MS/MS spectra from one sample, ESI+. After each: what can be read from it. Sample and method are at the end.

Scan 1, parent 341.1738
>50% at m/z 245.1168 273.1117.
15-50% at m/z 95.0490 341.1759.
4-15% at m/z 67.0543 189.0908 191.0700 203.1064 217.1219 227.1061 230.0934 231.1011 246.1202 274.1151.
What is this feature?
Best ion formula, uncertain: C21H25O4+. (p = 0.75). Observed at 365 s.
Assigned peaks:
  67.0543 C5H7+
  95.0490 C6H7O+
  189.0908 C12H13O2+
  191.0700 C11H11O3+
  203.1064 C13H15O2+
  217.1219 C14H17O2+
  227.1061 C15H15O2+
  231.1011 C14H15O3+
  245.1168 C15H17O3+ loss of C6H8O
  273.1117 C16H17O4+ loss of C5H8
  341.1759 C21H25O4+ (precursor)

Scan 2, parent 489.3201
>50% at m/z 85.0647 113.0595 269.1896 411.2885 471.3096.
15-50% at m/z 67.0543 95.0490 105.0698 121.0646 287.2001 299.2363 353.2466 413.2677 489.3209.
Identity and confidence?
Ion formula C29H45O6+; adduct and structure open. Likely class: Steroids and steroid derivatives. (p = 0.99). Observed at 367 s.
Assigned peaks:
  67.0543 C5H7+
  85.0647 C5H9O+
  95.0490 C6H7O+
  105.0698 C8H9+
  113.0595 C6H9O2+
  121.0646 C8H9O+
  269.1896 C19H25O+
  287.2001 C19H27O2+
  299.2363 C21H31O+
  353.2466 C24H33O2+
  411.2885 C27H39O3+ loss of C2H6O3
  413.2677 C26H37O4+ loss of C3H8O2
  471.3096 C29H43O5+ loss of H2O
  489.3209 C29H45O6+ (precursor)

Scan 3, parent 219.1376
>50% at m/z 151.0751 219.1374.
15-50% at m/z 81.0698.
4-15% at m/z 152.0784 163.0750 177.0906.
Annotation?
Ion formula C14H19O2+; adduct and structure open. (p = 0.99). Observed at 367 s.
Assigned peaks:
  81.0698 C6H9+
  151.0751 C9H11O2+ loss of C5H8
  163.0750 C10H11O2+ loss of C4H8
  177.0906 C11H13O2+ loss of C3H6
  219.1374 C14H19O2+ (precursor)
Possible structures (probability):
  Cc1cc2c(c(C)c1O)CCC1(CCC1)O2 as [M+H]+ 0.12
  2-(2-hydroxyethyl)-2,5,8-trimethyl-3,4-dihydrochromen-6-ol, Cc1cc(O)c(C)c2c1OC(C)(CCO)CC2 as [M+H-H2O]+ 0.11
  2-(2-hydroxyethyl)-2,5,7-trimethyl-3,4-dihydrochromen-6-ol, Cc1cc2c(c(C)c1O)CCC(C)(CCO)O2 as [M+H-H2O]+ 0.06
  Cc1c(O)cc2c(c1C)OC1(CCC1)CC2 as [M+H]+ 0.05
  2-(2-hydroxyethyl)-2,7,8-trimethyl-3,4-dihydrochromen-6-ol, Cc1c(O)cc2c(c1C)OC(C)(CCO)CC2 as [M+H-H2O]+ 0.03
  none of these 0.63

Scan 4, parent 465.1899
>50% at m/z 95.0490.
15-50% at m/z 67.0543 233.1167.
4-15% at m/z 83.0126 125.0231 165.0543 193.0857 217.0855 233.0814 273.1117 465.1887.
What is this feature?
Best ion formula, uncertain: C27H29O7+. (p = 0.63). Observed at 367 s.
Assigned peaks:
  67.0543 C5H7+
  83.0126 C4H3O2+
  95.0490 C6H7O+
  125.0231 C6H5O3+
  165.0543 C9H9O3+
  193.0857 C11H13O3+
  217.0855 C13H13O3+
  233.0814 C13H13O4+
  233.1167 C14H17O3+
  273.1117 C16H17O4+
  465.1887 C27H29O7+ (precursor)

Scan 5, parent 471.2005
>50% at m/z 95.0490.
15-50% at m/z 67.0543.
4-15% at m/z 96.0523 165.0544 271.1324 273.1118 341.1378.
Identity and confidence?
Best ion formula, uncertain: C26H31O8+. (p = 0.84). Observed at 370 s.
Assigned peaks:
  67.0543 C5H7+
  95.0490 C6H7O+
  165.0544 C9H9O3+
  271.1324 C17H19O3+
  273.1118 C16H17O4+
  341.1378 C20H21O5+

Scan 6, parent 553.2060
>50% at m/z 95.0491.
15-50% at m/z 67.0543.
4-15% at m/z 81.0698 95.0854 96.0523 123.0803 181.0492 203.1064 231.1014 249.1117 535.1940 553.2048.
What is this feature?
Ion formula C30H33O10+; adduct and structure open. (p = 0.99). Observed at 373 s.
Assigned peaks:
  67.0543 C5H7+
  81.0698 C6H9+
  95.0491 C6H7O+
  95.0854 C7H11+
  123.0803 C8H11O+
  181.0492 C9H9O4+
  203.1064 C13H15O2+
  231.1014 C14H15O3+
  249.1117 C14H17O4+
  535.1940 C30H31O9+ loss of H2O
  553.2048 C30H33O10+ (precursor)

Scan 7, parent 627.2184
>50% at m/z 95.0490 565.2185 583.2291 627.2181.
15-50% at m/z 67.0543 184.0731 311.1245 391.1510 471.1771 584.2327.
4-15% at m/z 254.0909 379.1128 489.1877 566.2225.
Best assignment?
Ion C34H36NaO10+, likely [M+Na]+ of C34H36O10; structure open. (p = 0.97). Observed at 373 s.
Assigned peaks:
  67.0543 C5H7+
  95.0490 C6H7O+
  184.0731 C9H12O4+•
  254.0909 C14H15NaO3+•
  311.1245 C17H20NaO4+
  391.1510 C22H24NaO5+
  471.1771 C27H28NaO6+
  489.1877 C27H30NaO7+
  565.2185 C33H34NaO7+ loss of CH2O3
  583.2291 C33H36NaO8+ loss of CO2
  627.2181 C34H36NaO10+ (precursor)

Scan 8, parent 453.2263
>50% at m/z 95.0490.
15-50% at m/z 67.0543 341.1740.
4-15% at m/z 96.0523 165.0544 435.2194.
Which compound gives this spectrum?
Ion formula C27H33O6+; adduct and structure open. (p = 0.99). Observed at 373 s.
Assigned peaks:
  67.0543 C5H7+
  95.0490 C6H7O+
  165.0544 C9H9O3+
  341.1740 C21H25O4+

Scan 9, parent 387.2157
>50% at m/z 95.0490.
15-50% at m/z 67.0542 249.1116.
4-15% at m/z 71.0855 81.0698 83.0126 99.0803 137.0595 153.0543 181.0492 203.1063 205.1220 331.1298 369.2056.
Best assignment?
Ion formula C23H31O5+; adduct and structure open. (p = 1.00). Observed at 375 s.
Assigned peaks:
  67.0542 C5H7+
  71.0855 C5H11+
  81.0698 C6H9+
  83.0126 C4H3O2+
  95.0490 C6H7O+
  99.0803 C6H11O+
  137.0595 C8H9O2+
  153.0543 C8H9O3+
  181.0492 C9H9O4+
  203.1063 C13H15O2+
  205.1220 C13H17O2+
  249.1116 C14H17O4+
  369.2056 C23H29O4+ loss of H2O

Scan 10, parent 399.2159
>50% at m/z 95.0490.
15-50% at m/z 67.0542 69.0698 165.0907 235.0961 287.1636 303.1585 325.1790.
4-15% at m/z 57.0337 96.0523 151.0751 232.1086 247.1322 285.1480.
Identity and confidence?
Ion formula C24H31O5+; adduct and structure open. (p = 0.96). Observed at 375 s.
Assigned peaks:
  57.0337 C3H5O+
  67.0542 C5H7+
  69.0698 C5H9+
  95.0490 C6H7O+
  151.0751 C9H11O2+
  165.0907 C10H13O2+
  235.0961 C13H15O4+
  247.1322 C15H19O3+
  285.1480 C18H21O3+
  287.1636 C18H23O3+
  303.1585 C18H23O4+ loss of C6H8O
  325.1790 C21H25O3+ loss of C3H6O2

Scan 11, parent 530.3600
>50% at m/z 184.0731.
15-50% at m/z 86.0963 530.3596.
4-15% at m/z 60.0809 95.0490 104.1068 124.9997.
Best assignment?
Ion formula C28H53NO6P+; adduct and structure open. (p = 0.94). Observed at 376 s.
Assigned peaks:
  60.0809 C3H10N+
  86.0963 C5H12N+
  95.0490 C6H7O+
  104.1068 C5H14NO+
  124.9997 C2H6O4P+
  184.0731 C5H15NO4P+
  530.3596 C28H53NO6P+ (precursor)

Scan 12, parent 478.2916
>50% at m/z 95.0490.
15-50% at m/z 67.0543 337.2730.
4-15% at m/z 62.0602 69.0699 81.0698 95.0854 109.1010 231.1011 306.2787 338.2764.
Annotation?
LPE 18:2, C23H44NO7P, [M+H]+; lysophosphatidylethanolamine by its class-specific fragments. Observed at 377 s.
Assigned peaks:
  62.0602 C2H8NO+
  67.0543 C5H7+
  69.0699 C5H9+
  81.0698 C6H9+
  95.0490 C6H7O+
  95.0854 C7H11+
  109.1010 C8H13+
  231.1011 C14H15O3+
  306.2787 C20H36NO+
  337.2730 C21H37O3+

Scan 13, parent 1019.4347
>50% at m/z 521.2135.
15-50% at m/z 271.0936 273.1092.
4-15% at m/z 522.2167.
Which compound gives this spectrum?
Unknown. Observed at 383 s.

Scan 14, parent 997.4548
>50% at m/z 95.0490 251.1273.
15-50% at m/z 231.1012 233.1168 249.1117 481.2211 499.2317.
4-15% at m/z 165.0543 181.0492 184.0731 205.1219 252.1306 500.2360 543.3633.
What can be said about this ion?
Unassigned. Observed at 383 s.

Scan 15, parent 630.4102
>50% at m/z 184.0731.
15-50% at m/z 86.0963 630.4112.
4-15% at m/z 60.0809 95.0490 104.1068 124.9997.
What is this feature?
Precursor ion composition C33H61NO8P+; no structure assigned. Observed at 383 s.
Assigned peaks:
  60.0809 C3H10N+
  86.0963 C5H12N+
  95.0490 C6H7O+
  104.1068 C5H14NO+
  124.9997 C2H6O4P+
  184.0731 C5H15NO4P+
  630.4112 C33H61NO8P+ (precursor)

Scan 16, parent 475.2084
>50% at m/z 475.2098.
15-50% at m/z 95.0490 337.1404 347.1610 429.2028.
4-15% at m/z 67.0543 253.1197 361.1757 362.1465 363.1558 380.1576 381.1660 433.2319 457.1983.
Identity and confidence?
Ion C27H32NaO6+, likely [M+Na]+ of C27H32O6; structure open. (p = 0.92). Observed at 384 s.
Assigned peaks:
  67.0543 C5H7+
  95.0490 C6H7O+
  253.1197 C15H18NaO2+
  337.1404 C19H22NaO4+
  347.1610 C21H24NaO3+
  363.1558 C21H24NaO4+
  380.1576 C21H25NaO5+•
  381.1660 C21H26NaO5+ loss of C6H6O
  429.2028 C26H30NaO4+ loss of CH2O2
  457.1983 C27H30NaO5+ loss of H2O
  475.2098 C27H32NaO6+ (precursor)

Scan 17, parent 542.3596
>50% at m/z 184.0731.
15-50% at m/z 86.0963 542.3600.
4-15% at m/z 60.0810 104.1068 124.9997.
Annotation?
Ion formula C29H53NO6P+; adduct and structure open. (p = 0.99). Observed at 384 s.
Assigned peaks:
  60.0810 C3H10N+
  86.0963 C5H12N+
  104.1068 C5H14NO+
  124.9997 C2H6O4P+
  184.0731 C5H15NO4P+
  542.3600 C29H53NO6P+ (precursor)
Possible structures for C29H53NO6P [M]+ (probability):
  CCCCCC=CCC=CCC=CCC=CCCCC(=O)OC(CC)COP(=O)(O)OCC[N+](C)(C)C 0.10
  CC(CCC(=O)O)C1CCC2C3CCC4CC(OP(=O)(O)OCC[N+](C)(C)C)CCC4(C)C3CCC12C 0.04
  none of these 0.86

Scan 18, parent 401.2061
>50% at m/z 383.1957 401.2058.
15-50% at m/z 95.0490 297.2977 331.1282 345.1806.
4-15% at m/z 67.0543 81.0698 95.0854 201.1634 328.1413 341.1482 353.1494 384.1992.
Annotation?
Best ion formula, uncertain: C22H29N2O5+. (p = 0.65). Observed at 387 s.
Assigned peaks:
  67.0543 C5H7+
  81.0698 C6H9+
  95.0490 C6H7O+
  95.0854 C7H11+
  201.1634 C15H21+
  328.1413 C18H20N2O4+•
  331.1282 C17H19N2O5+ loss of C5H10
  341.1482 C19H21N2O4+ loss of C3H8O
  345.1806 C19H25N2O4+ loss of C3H4O
  353.1494 C20H21N2O4+ loss of C2H8O
  383.1957 C22H27N2O4+ loss of H2O
  401.2058 C22H29N2O5+ (precursor)

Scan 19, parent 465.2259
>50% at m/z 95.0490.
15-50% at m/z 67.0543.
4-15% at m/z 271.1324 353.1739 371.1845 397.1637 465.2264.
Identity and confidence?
Ion formula C28H33O6+; adduct and structure open. (p = 0.99). Observed at 387 s.
Assigned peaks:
  67.0543 C5H7+
  95.0490 C6H7O+
  271.1324 C17H19O3+
  353.1739 C22H25O4+
  371.1845 C22H27O5+ loss of C6H6O
  397.1637 C23H25O6+ loss of C5H8
  465.2264 C28H33O6+ (precursor)

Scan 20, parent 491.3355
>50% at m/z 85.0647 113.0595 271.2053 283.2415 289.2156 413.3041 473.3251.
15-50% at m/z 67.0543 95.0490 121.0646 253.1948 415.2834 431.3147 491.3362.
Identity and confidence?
Ion formula C29H47O6+; adduct and structure open. (p = 1.00). Observed at 389 s.
Assigned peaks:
  67.0543 C5H7+
  85.0647 C5H9O+
  95.0490 C6H7O+
  113.0595 C6H9O2+
  121.0646 C8H9O+
  253.1948 C19H25+
  271.2053 C19H27O+
  283.2415 C21H31+
  289.2156 C19H29O2+
  413.3041 C27H41O3+ loss of C2H6O3
  415.2834 C26H39O4+ loss of C3H8O2
  431.3147 C27H43O4+ loss of C2H4O2
  473.3251 C29H45O5+ loss of H2O
  491.3362 C29H47O6+ (precursor)

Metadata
Study organism: Alternaria
Instrument: Q Exactive
Extract: ethyl acetate
Method: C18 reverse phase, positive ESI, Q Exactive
Material: fungal culture extract
Time: 3 weeks
Title: Chemical and Genetic Fungal Diversity
Tags: LCMS, ALTERNARIA
